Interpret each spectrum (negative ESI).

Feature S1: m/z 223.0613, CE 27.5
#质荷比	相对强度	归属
59.0137	14
71.0137	20
73.0296	23
93.0347	12
94.0300	34
119.0503	82	C8H7O-
121.0296	1000	C7H5O2-
122.0331	29
135.0454	11
161.0609	10
208.0378	16
Interpretation: Likely formula C11H12O5 ([M-H]-, ion C11H11O5-). Confidence 0.94.

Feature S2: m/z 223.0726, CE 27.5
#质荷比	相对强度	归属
59.0138	10
73.0116	13
73.0294	12
84.0456	12
87.0275	58
94.0299	1000	C5H4NO-
95.0333	13
96.9602	15
117.0381	41
119.0502	26
121.0296	45	C7H5O2-
135.0488	149
136.0768	12
161.0609	10
179.0829	37
223.0709	57	precursor
Interpretation: Likely formula C10H12N2O4 ([M-H]-, ion C10H11N2O4-). Confidence 0.85.
Ranked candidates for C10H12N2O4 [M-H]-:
4-{[(5-Hydroxypyridin-3-yl)-carbonyl]amino}butanoic acid, O=C(O)CCCNC(=O)c1cncc(O)c1 0.14
C=CCC1(CC(=C)O)C(=O)NC(=O)NC1=O 0.07
something else 0.79

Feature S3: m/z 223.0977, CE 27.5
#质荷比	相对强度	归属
59.0140	469	C2H3O2-
69.0742	706
94.0299	107
107.0871	91	C8H11-
130.9030	86
135.1181	294	C10H15- loss of C2O4
153.0913	92
179.1078	1000	C11H15O2- loss of CO2
Interpretation: Likely formula C12H16O4 ([M-H]-, ion C12H15O4-). Confidence 0.95.

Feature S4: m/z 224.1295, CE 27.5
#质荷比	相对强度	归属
59.0137	35	C2H3O2-
80.0504	60	C5H6N-
94.0299	76	C5H4NO-
96.0455	44	C5H6NO-
97.0297	30	C5H5O2-
109.0658	30	C7H9O-
110.0613	99	C6H8NO-
181.1232	30	C11H17O2- loss of HNCO
207.1030	128	C12H15O3- loss of NH3
224.1292	1000	precursor
Interpretation: Ion formula C12H18NO3-; adduct and structure open. Confidence 1.00.

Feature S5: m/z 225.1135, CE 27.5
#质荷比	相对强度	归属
59.0138	68	C2H3O2-
80.0270	20
81.0345	27
83.0502	27
84.0216	21
95.0503	10
97.0295	120	C5H5O2-
99.0086	11
107.0508	12
109.0660	327	C7H9O-
110.0375	53
121.0659	16
135.0816	43	C9H11O- loss of C3H6O3
136.0531	26
142.0272	54
145.1027	15
161.0974	24
163.1129	251	C11H15O- loss of CH2O3
179.1077	13
181.1236	148	C11H17O2- loss of CO2
189.0919	11
197.1183	13
207.1028	938	C12H15O3- loss of H2O
208.1057	26
225.1133	1000	precursor
Interpretation: Ion formula C12H17O4-; adduct and structure open. Confidence 1.00.

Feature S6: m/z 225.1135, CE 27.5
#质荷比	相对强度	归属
59.0139	62	C2H3O2-
71.0502	10	C4H7O-
80.0270	11
81.0346	26	C5H5O-
83.0503	26	C5H7O-
84.0216	15
97.0297	94	C5H5O2-
99.0092	15
109.0660	253	C7H9O-
110.0374	57
121.0661	14
125.0972	11	C8H13O-
135.0816	44	C9H11O- loss of C3H6O3
136.0530	31
142.0271	47
161.0971	20
163.1130	212	C11H15O- loss of CH2O3
164.1160	10
179.1076	20	C11H15O2- loss of CH2O2
181.1237	203	C11H17O2- loss of CO2
197.1186	10
207.1029	879	C12H15O3- loss of H2O
208.1062	33
225.1135	1000	precursor
Interpretation: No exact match. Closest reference: 5-(4-methyl-5-oxo-2H-furan-3-yl)pentanoic acid, CC1=C(CCCCC(=O)O)COC1=O ([M-H]- 197.0819), shifted by +28.0313 (+C2H4). So [M-H]- of C12H18O4. The formula is firmer than the structure. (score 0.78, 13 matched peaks).

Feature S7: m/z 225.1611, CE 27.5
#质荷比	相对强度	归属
59.0139	10
71.0140	12
80.0507	70	C5H6N-
81.0347	182	C5H5O-
83.0503	889	C5H7O-
84.0537	11
93.0347	13
96.0456	126	C5H6NO-
96.9602	19
108.0457	15
110.0613	107	C6H8NO-
115.0041	9
119.0504	19
125.0721	32
143.0827	33
154.1238	15
163.0397	9
182.0825	48
207.1503	106	C12H19N2O- loss of H2O
225.1609	1000	precursor
Interpretation: Likely formula C12H22N2O2 ([M-H]-, ion C12H21N2O2-). Confidence 0.96.

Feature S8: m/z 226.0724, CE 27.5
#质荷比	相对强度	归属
71.0139	52	C3H3O2-
72.9931	415	C2HO3-
75.0087	16
78.0348	32
80.0507	593	C5H6N-
81.0348	19
83.0503	114	C5H7O-
84.0536	56
94.0300	19
94.0661	35
96.0456	477	C5H6NO-
107.0377	25
108.0459	14
110.0613	1000	C6H8NO-
111.0649	17
115.0039	64	C4H3O4-
138.0564	42	C7H8NO2- loss of C3H4O3
139.0769	16
140.0355	14
151.0767	13
152.0845	22
165.0922	25
182.0461	28
182.0824	383	C9H12NO3- loss of CO2
183.0863	13
208.1533	17
209.0827	12
226.0723	109	precursor
Interpretation: Best ion formula, uncertain: C10H12NO5-. Confidence 0.57.

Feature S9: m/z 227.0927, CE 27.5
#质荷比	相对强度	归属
72.9932	1000	C2HO3-
75.0088	28
96.0457	14
97.0294	10
97.0489	11
138.0685	19
139.0767	28
151.0766	31
152.0847	44
153.0924	15
165.0925	44	C10H13O2- loss of CH2O3
209.0814	28
227.0927	335	precursor
Interpretation: Likely formula C11H16O5 ([M-H]-, ion C11H15O5-). Confidence 0.99.
Ranked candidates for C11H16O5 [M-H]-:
CC1=CC(=O)CC(C)(C)C1(O)C(O)C(=O)O (in silico) 0.15
something else 0.85

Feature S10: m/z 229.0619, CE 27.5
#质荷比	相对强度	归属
72.0091	200	C2H2NO2-
100.0041	352	C3H2NO3-
116.0506	59	C8H6N-
130.0664	149	C9H8N- loss of C3HNO3
142.0663	1000	C10H8N- loss of C2HNO3
143.0699	34
158.0611	14
171.0818	29
185.0726	42	C11H9N2O- loss of CO2
186.0561	298	C11H8NO2- loss of HNCO
187.1131	78
229.0620	130	precursor
Interpretation: Likely formula C12H10N2O3 ([M-H]-, ion C12H9N2O3-). Confidence 0.99.
Ranked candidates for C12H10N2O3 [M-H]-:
3-(1H-indol-3-yl)-2-isocyanatopropanoic acid, O=C=NC(Cc1c[nH]c2ccccc12)C(=O)O 0.48
O=c1[nH]c(Cc2c[nH]c3ccccc23)c(O)o1 (in silico) 0.03
5-hydroxy-4-(1H-indol-2-ylmethyl)-3H-1,3-oxazol-2-one, O=c1[nH]c(Cc2cc3ccccc3[nH]2)c(O)o1 0.03
something else 0.46

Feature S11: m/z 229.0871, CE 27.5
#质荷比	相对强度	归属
59.0137	45	C2H3O2-
103.0146	20
167.8713	29
186.0338	18
199.0388	18
200.0484	33	C12H8O3-•
213.0562	181	C13H9O3- loss of CH4
214.0637	249	C13H10O3-•
217.2662	18
229.0871	1000	precursor
Interpretation: Likely formula C14H14O3 ([M-H]-, ion C14H13O3-). Confidence 0.93.

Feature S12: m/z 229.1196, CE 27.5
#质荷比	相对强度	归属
58.0298	65	C2H4NO-
59.0137	11
74.0248	658	C2H4NO2-
85.0407	11
112.0280	12
125.0609	17
126.0927	31
141.0927	17
143.1192	1000	C7H15N2O- loss of C3H2O3
144.1231	16
146.0615	17
154.0875	97	C8H12NO2- loss of C2H5NO2
156.0585	15
167.1195	13
169.0505	13
185.0283	16
185.0608	10
185.1299	133	C9H17N2O2- loss of CO2
187.0627	19
187.1088	37
201.0554	31
229.1201	289	precursor
Interpretation: Ion formula C10H17N2O4-; adduct and structure open. Confidence 1.00.

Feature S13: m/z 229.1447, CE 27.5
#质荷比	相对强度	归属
57.0345	15	C3H5O-
71.0501	9	C4H7O-
83.0502	7	C5H7O-
84.0216	5
85.0296	10	C4H5O2-
97.0658	5	C6H9O-
125.0974	45	C8H13O-
127.1131	48	C8H15O-
155.1445	24	C10H19O- loss of C2H2O3
165.1285	9	C11H17O- loss of CH2O2 + H2O
167.1443	19	C11H19O- loss of CH2O3
183.1401	7	C11H19O2- loss of CH2O2
209.1186	20
211.1345	34	C12H19O3- loss of H2O
229.1445	1000	precursor
Interpretation: Ion formula C12H21O4-; adduct and structure open. Confidence 1.00.

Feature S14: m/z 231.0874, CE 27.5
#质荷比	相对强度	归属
57.0345	121	C3H5O-
58.0058	27
59.0138	349	C2H3O2-
69.0347	122	C4H5O-
71.0138	46	C3H3O2-
71.0503	169	C4H7O-
72.9932	31
73.0295	64	C3H5O2-
83.0501	41	C5H7O-
85.0294	116	C4H5O2-
87.0451	308	C4H7O2-
101.0245	57	C4H5O3-
107.0507	35
107.0868	174	C8H11-
109.0657	52	C7H9O-
113.0245	173	C5H5O3-
113.0609	28
123.0812	26
125.0975	168	C8H13O-
141.0198	32
146.0249	39
151.0764	85	C9H11O2- loss of CH4O4
169.0871	756	C9H13O3- loss of CH2O3
170.0907	31
171.0663	93	C8H11O4- loss of C2H4O2
185.0817	30
187.0977	1000	C9H15O4- loss of CO2
231.0876	576	precursor
Interpretation: Ion formula C10H15O6-; adduct and structure open. Confidence 1.00.

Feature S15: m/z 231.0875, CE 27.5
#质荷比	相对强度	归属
57.0345	129	C3H5O-
59.0138	338	C2H3O2-
69.0347	108	C4H5O-
71.0138	27
71.0503	170	C4H7O-
73.0295	30
83.0502	30
85.0294	144	C4H5O2-
86.0374	30
87.0453	292	C4H7O2-
97.0662	28
101.0245	63	C4H5O3-
107.0504	22
107.0867	172	C8H11-
109.0660	53	C7H9O-
113.0246	154	C5H5O3-
113.0611	47	C6H9O2-
123.0818	34
125.0974	175	C8H13O-
141.0925	26
151.0766	77	C9H11O2- loss of CH4O4
169.0871	762	C9H13O3- loss of CH2O3
171.0665	102	C8H11O4- loss of C2H4O2
185.0820	54	C9H13O4- loss of CH2O2
187.0977	1000	C9H15O4- loss of CO2
188.1012	32
189.0659	23
231.0874	618	precursor
Interpretation: Ion formula C10H15O6-; adduct and structure open. Confidence 1.00.

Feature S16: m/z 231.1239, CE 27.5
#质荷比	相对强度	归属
57.0346	12
59.0139	489	C2H3O2-
69.0038	82
71.0501	15
113.0970	15
123.0825	10
125.0969	16
141.0921	19
143.1079	190	C8H15O2- loss of C3H4O3
171.1029	112	C9H15O3- loss of C2H4O2
187.0762	13
187.1135	21
189.1134	1000	C9H17O4- loss of C2H2O
190.1169	33
203.1078	17
231.1241	35	precursor
Interpretation: Ion formula C11H19O5-; adduct and structure open. Confidence 1.00.

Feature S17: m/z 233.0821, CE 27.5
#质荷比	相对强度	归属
59.0138	159	C2H3O2-
108.0219	25
136.0168	203	C7H4O3-•
146.0373	23
147.0451	58	C9H7O2- loss of C4H6O2
149.0608	50	C9H9O2- loss of C4H4O2
159.0453	119	C10H7O2- loss of C3H6O2
161.0246	414	C9H5O3- loss of C4H8O
171.0450	45	C11H7O2- loss of C2H6O2
172.0531	328	C11H8O2-•
173.0604	56	C11H9O2- loss of C2H4O2
174.0320	48
175.0401	774	C10H7O3- loss of C3H6O
176.0478	106	C10H8O3-•
177.0557	28
185.0611	35
187.0404	27
187.0765	424	C12H11O2- loss of CH2O2
189.0558	125	C11H9O3- loss of C2H4O
200.0478	114	C12H8O3-•
203.0349	32
204.0429	88
204.0798	26
205.0876	148	C12H13O3- loss of CO
208.0377	41
215.0713	972	C13H11O3- loss of H2O
216.0744	30
233.0820	1000	precursor
Interpretation: Ion formula C13H13O4-; adduct and structure open. Confidence 1.00.

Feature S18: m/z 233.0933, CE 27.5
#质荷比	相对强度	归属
59.0138	130	C2H3O2-
65.9985	67	C3NO-
82.0299	381	C4H4NO-
83.0138	13
94.0300	20	C5H4NO-
96.0457	7
97.0659	16	C6H9O-
106.0299	7
122.0617	10
132.0459	8
136.0404	13
138.0561	19	C7H8NO2- loss of C5H5NO
148.0769	9
149.0481	12
150.0561	48	C8H8NO2- loss of C4H5NO
159.0665	16
161.0249	7
161.0482	34
163.0517	15
174.0558	34	C10H8NO2- loss of C2H5NO
188.0719	13
188.9855	14
190.0876	104	C11H12NO2- loss of HNCO
191.0828	128	C10H11N2O2- loss of C2H2O
215.0824	20	C12H11N2O2- loss of H2O
217.0615	119	C11H9N2O3- loss of CH4
218.0697	177	C11H10N2O3-•
233.0932	1000	precursor
Interpretation: Likely formula C12H14N2O3 ([M-H]-, ion C12H13N2O3-). Confidence 0.98.

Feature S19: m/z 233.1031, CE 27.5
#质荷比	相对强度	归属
55.0188	109	C3H3O-
57.0345	57	C3H5O-
58.0058	29
59.0139	612	C2H3O2-
69.0346	19	C4H5O-
71.0139	1000	C3H3O2-
71.0501	47	C4H7O-
72.9930	46	C2HO3-
73.0295	346	C3H5O2-
75.0087	70
81.0343	16
83.0140	189	C4H3O2-
85.0296	581	C4H5O2-
87.0088	47	C3H3O3-
89.0244	42	C3H5O3-
95.0140	85	C5H3O2-
97.0296	19	C5H5O2-
99.0089	160	C4H3O3-
101.0245	698	C4H5O3-
104.0357	36
111.0450	14
113.0246	378	C5H5O3-
129.0193	17	C5H5O4-
143.0350	16
159.0302	45	C6H7O5- loss of C4H10O
161.0458	128	C6H9O5- loss of C4H8O
190.9876	22
233.1035	92	precursor
Interpretation: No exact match. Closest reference: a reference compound, CCCCCOC1(CO)OCC(O)C(O)C1O ([M-H]- 249.1344), shifted by -16.0313 (-CH4). So [M-H]- of C10H18O6. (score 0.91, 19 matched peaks).

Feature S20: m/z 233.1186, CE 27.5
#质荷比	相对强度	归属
59.0138	18	C2H3O2-
107.0503	8	C7H7O-
122.0376	19	C7H6O2-•
135.0455	5
136.0170	5
146.0740	11
149.0246	5
172.0532	140	C11H8O2-•
173.0604	19	C11H9O2- loss of C3H8O
175.0402	19	C10H7O3- loss of C4H10
188.0479	6
189.0561	25	C11H9O3- loss of C3H8
189.0923	5
189.1289	64	C13H17O- loss of CO2
190.0629	7
191.0721	6	C11H11O3- loss of C3H6
200.0842	5
215.1080	40	C14H15O2- loss of H2O
217.0872	117	C13H13O3- loss of CH4
218.0937	15
233.1186	1000	precursor
Interpretation: Likely formula C14H18O3 ([M-H]-, ion C14H17O3-). Confidence 0.99.

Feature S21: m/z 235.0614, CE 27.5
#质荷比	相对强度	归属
59.0138	113	C2H3O2-
71.0138	43	C3H3O2-
72.9932	20
73.0296	18
75.0087	10
80.9657	14
85.0296	22
93.0347	10
101.0244	29
105.0380	105
113.0248	14
117.0348	110	C8H5O-
119.0504	1000	C8H7O-
120.0537	19
121.0296	17
132.0582	21
133.0661	19
145.0297	268	C9H5O2- loss of C3H6O3
161.0474	11
161.0611	44	C10H9O2- loss of C2H2O3
163.0402	677	C9H7O3- loss of C3H4O2
164.0438	19
191.0713	77	C11H11O3- loss of CO2
193.0541	21
193.0700	13
217.1086	12
235.0605	47	precursor
Interpretation: Likely formula C12H12O5 ([M-H]-, ion C12H11O5-). Confidence 0.96.
Ranked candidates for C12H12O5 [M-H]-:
O=C(CO)COC(=O)C=Cc1ccc(O)cc1 (in silico) 0.13
something else 0.87

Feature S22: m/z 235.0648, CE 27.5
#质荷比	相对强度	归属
58.9961	35
59.0139	99	C2H3O2-
71.0138	18
87.0089	19
103.0224	54	C4H7OS-
105.0381	1000	C4H9OS-
106.0416	13
117.0350	19
119.0503	154	C8H7O-
145.0297	43	C9H5O2- loss of H10O3S
161.0606	11
163.0403	85	C9H7O3- loss of H8O2S
175.0432	46	C7H11O3S- loss of C2H4O2
191.0720	17
193.0542	169	C7H13O4S- loss of C2H2O
235.0638	24	precursor
Interpretation: Ion C9H15O5S-; neutral C9H16O5S, RDBE 2; structure open.

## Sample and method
Organism listed for the study: Lygodium japonicum
MS platform: Q Exactive
Data set: Reference metabolome of Lygodium japonicum, several tissues, redundant spectra removed
